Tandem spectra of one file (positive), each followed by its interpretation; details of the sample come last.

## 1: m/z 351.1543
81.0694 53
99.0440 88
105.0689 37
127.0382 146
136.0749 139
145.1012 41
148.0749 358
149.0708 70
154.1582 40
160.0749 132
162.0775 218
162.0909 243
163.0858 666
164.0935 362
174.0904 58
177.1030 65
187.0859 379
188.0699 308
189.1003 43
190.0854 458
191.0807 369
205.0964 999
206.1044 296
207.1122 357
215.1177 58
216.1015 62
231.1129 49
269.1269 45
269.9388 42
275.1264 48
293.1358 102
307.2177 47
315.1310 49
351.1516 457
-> The ion is C17H23N2O6+. This ion alone may not settle the call. (p = 0.92). Retention 12.2 min.
Assigned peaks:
- 81.0694: C6H9+
- 99.0440: C5H7O2+
- 127.0382: C6H7O3+
- 136.0749: C8H10NO+
- 145.1012: C11H13+
- 148.0749: C9H10NO+
- 149.0708: C8H9N2O+
- 160.0749: C10H10NO+
- 162.0775: C9H10N2O+•
- 162.0909: C10H12NO+
- 163.0858: C9H11N2O+
- 164.0935: C9H12N2O+•
- 174.0904: C11H12NO+
- 187.0859: C11H11N2O+
- 188.0699: C11H10NO2+
- 189.1003: C11H13N2O+
- 190.0854: C11H12NO2+
- 191.0807: C10H11N2O2+
- 205.0964: C11H13N2O2+
- 206.1044: C11H14N2O2+•
- 207.1122: C11H15N2O2+
- 216.1015: C13H14NO2+
- 269.1269: C16H17N2O2+ (CH6O4 lost)
- 275.1264: C16H19O4+ (CH4N2O2 lost)
- 293.1358: C16H21O5+ (CH2N2O lost)
- 315.1310: C17H19N2O4+ (2 H2O lost)
- 351.1516: C17H23N2O6+ (precursor)

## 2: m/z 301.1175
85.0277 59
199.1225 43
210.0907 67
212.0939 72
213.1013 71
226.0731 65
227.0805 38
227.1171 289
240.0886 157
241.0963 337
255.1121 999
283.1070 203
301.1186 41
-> C16H17N2O4+; most likely C16H16N2O4 as [M+H]+. No structure assigned. (p = 0.83). Retention 12.1 min.
Ranked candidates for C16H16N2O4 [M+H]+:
- C=CC1=C(C)C(=CC2=C(C)C(=CCC(=O)O)C(=O)N2)NC1=O (in silico), p=0.05
- C=CC1=C(C)C(=O)NC1=CC1=C(C)C(=CCC(=O)O)C(=O)N1 (in silico), p=0.05
- none of these, p=0.90
Assigned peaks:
- 85.0277: C4H5O2+
- 199.1225: C13H15N2+
- 210.0907: C14H12NO+ (C2H5NO3 lost)
- 213.1013: C13H13N2O+ (C3H4O3 lost)
- 227.1171: C14H15N2O+ (C2H2O3 lost)
- 240.0886: C14H12N2O2+•
- 241.0963: C14H13N2O2+ (C2H4O2 lost)
- 255.1121: C15H15N2O2+ (CH2O2 lost)
- 283.1070: C16H15N2O3+ (H2O lost)
- 301.1186: C16H17N2O4+ (precursor)

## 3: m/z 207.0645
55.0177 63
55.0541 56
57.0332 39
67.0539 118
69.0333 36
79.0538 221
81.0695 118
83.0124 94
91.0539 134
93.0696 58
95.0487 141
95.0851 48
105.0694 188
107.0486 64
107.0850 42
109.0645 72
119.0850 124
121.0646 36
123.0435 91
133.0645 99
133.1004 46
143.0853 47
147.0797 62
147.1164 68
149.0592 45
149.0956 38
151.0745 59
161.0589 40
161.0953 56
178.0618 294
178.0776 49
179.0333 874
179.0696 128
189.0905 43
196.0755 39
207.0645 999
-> The ion is C11H11O4+. (p = 0.99). Retention 12.2 min.
Assigned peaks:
- 55.0177: C3H3O+
- 55.0541: C4H7+
- 57.0332: C3H5O+
- 67.0539: C5H7+
- 69.0333: C4H5O+
- 79.0538: C6H7+
- 83.0124: C4H3O2+
- 91.0539: C7H7+
- 93.0696: C7H9+
- 95.0487: C6H7O+
- 105.0694: C8H9+
- 107.0486: C7H7O+
- 107.0850: C8H11+ (C3O4 lost)
- 109.0645: C7H9O+ (C4H2O3 lost)
- 119.0850: C9H11+ (C2O4 lost)
- 121.0646: C8H9O+ (C3H2O3 lost)
- 123.0435: C7H7O2+ (C4H4O2 lost)
- 133.0645: C9H9O+ (C2H2O3 lost)
- 149.0592: C9H9O2+ (C2H2O2 lost)
- 151.0745: C9H11O2+ (C2O2 lost)
- 161.0589: C10H9O2+ (CH2O2 lost)
- 178.0618: C10H10O3+•
- 179.0333: C9H7O4+ (C2H4 lost)
- 179.0696: C10H11O3+ (CO lost)
- 207.0645: C11H11O4+ (precursor)

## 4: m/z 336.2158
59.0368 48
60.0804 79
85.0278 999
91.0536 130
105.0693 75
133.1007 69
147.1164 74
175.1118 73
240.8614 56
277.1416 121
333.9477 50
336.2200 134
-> The ion is C19H30NO4+. (p = 1.00). Retention 12.3 min.
Assigned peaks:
- 60.0804: C3H10N+
- 85.0278: C4H5O2+
- 91.0536: C7H7+
- 105.0693: C8H9+
- 133.1007: C10H13+
- 147.1164: C11H15+
- 277.1416: C16H21O4+ (C3H9N lost)

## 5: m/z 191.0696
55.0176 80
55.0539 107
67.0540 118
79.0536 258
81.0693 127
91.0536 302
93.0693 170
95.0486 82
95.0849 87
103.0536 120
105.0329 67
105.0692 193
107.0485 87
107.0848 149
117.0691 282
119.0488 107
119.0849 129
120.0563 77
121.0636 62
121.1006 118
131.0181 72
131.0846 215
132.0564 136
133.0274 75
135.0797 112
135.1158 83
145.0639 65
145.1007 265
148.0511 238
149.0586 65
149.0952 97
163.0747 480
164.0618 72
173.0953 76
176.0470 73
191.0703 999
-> The ion is C11H11O3+. (p = 1.00). Retention 12.2 min.
Assigned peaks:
- 55.0176: C3H3O+
- 55.0539: C4H7+
- 67.0540: C5H7+
- 79.0536: C6H7+
- 91.0536: C7H7+
- 93.0693: C7H9+ (C4H2O3 lost)
- 95.0486: C6H7O+ (C5H4O2 lost)
- 103.0536: C8H7+ (C3H4O3 lost)
- 105.0329: C7H5O+ (C4H6O2 lost)
- 105.0692: C8H9+ (C3H2O3 lost)
- 107.0485: C7H7O+ (C4H4O2 lost)
- 107.0848: C8H11+ (C3O3 lost)
- 117.0691: C9H9+ (C2H2O3 lost)
- 119.0488: C8H7O+ (C3H4O2 lost)
- 119.0849: C9H11+ (C2O3 lost)
- 120.0563: C8H8O+•
- 121.0636: C8H9O+ (C3H2O2 lost)
- 132.0564: C9H8O+•
- 133.0274: C8H5O2+ (C3H6O lost)
- 135.0797: C9H11O+ (C2O2 lost)
- 145.0639: C10H9O+ (CH2O2 lost)
- 148.0511: C9H8O2+•
- 149.0586: C9H9O2+ (C2H2O lost)
- 163.0747: C10H11O2+ (CO lost)
- 191.0703: C11H11O3+ (precursor)

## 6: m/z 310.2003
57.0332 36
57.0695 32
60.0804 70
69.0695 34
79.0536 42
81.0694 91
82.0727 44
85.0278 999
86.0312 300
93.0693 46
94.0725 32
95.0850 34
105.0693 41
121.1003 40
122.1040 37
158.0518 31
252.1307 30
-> The ion is C17H28NO4+. (p = 0.95). Retention 12.1 min.
Assigned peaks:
- 60.0804: C3H10N+
- 79.0536: C6H7+
- 81.0694: C6H9+
- 85.0278: C4H5O2+
- 93.0693: C7H9+
- 105.0693: C8H9+
- 121.1003: C9H13+

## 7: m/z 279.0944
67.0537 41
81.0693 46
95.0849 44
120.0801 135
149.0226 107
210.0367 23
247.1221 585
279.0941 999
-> The ion is C17H15N2S+. This ion alone may not settle the call. (p = 0.95). Retention 12.2 min.
Assigned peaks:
- 67.0537: C5H7+
- 81.0693: C6H9+
- 120.0801: C8H10N+
- 210.0367: C13H8NS+ (C4H7N lost)
- 247.1221: C17H15N2+ (S lost)
- 279.0941: C17H15N2S+ (precursor)

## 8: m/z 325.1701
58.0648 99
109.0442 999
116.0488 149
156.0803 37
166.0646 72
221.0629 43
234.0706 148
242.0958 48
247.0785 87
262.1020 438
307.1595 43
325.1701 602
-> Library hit: Citalopram; C20H21FN2O; [M+H]+; CN(C)CCCC1(c2ccc(F)cc2)OCc2cc(C#N)ccc21. Retention 12.1 min.
Assigned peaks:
- 58.0648: C3H8N+ dimethyliminium
- 109.0442: C7H6F+ fluorobenzyl
- 116.0488: C8H6N+
- 242.0958: C15H13FNO+ (C5H9N lost)
- 262.1020: C18H13FN+ (C2H9NO lost)
- 307.1595: C20H20FN2+ (H2O lost)
- 325.1701: C20H22FN2O+ (precursor)

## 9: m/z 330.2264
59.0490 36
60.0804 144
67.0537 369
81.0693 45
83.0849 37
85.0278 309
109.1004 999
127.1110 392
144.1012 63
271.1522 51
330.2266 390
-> C17H32NO5+; most likely C17H31NO5 as [M+H]+. No structure assigned. (p = 0.90). Retention 12.1 min.
Assigned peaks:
- 60.0804: C3H10N+
- 67.0537: C5H7+
- 81.0693: C6H9+
- 85.0278: C4H5O2+
- 109.1004: C8H13+
- 127.1110: C8H15O+
- 144.1012: C7H14NO2+
- 271.1522: C14H23O5+ (C3H9N lost)
- 330.2266: C17H32NO5+ (precursor)

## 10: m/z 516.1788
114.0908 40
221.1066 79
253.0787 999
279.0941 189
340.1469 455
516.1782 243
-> C25H30N3O7S+; most likely C25H29N3O7S as [M+H]+. No structure assigned. (p = 0.96). Retention 11.9 min.
Ranked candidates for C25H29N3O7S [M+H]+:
- O=C(O)C1OC(OCCN2CCN(C3=Nc4ccccc4Sc4ccccc43)CC2)C(O)C(O)C1O (in silico), p=0.22
- none of these, p=0.78
Assigned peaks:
- 253.0787: C15H13N2S+
- 279.0941: C17H15N2S+
- 340.1469: C21H24O2S+•
- 516.1782: C25H30N3O7S+ (precursor)

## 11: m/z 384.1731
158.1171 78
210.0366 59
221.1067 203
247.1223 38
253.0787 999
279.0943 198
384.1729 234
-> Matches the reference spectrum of Quetiapine. Formula C21H25N3O2S, ion [M+H]+, structure OCCOCCN1CCN(C2=Nc3ccccc3Sc3ccccc32)CC1. A positional isomer or stereoisomer could give the same spectrum. Retention 12.2 min.
Assigned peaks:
- 158.1171: C8H16NO2+
- 210.0366: C13H8NS+
- 221.1067: C15H13N2+
- 247.1223: C17H15N2+
- 253.0787: C15H13N2S+
- 279.0943: C17H15N2S+
- 384.1729: C21H26N3O2S+ (precursor)

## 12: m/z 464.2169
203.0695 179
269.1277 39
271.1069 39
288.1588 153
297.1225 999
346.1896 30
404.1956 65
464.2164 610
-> C26H30N3O5+; most likely C26H29N3O5 as [M+H]+. No structure assigned. (p = 0.95). Retention 12.3 min.
Assigned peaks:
- 203.0695: C12H11O3+
- 297.1225: C17H17N2O3+
- 464.2164: C26H30N3O5+ (precursor)

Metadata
Sample origin: Homo sapiens
Instrument: Orbitrap Fusion Lumos
Preparation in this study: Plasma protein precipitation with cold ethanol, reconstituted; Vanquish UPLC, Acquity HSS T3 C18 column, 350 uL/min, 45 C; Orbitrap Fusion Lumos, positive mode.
Material: plasma (NIST SRM 1950)
Extract: cold ethanol protein precipitation
Method: C18 HSS T3, positive mode
Project: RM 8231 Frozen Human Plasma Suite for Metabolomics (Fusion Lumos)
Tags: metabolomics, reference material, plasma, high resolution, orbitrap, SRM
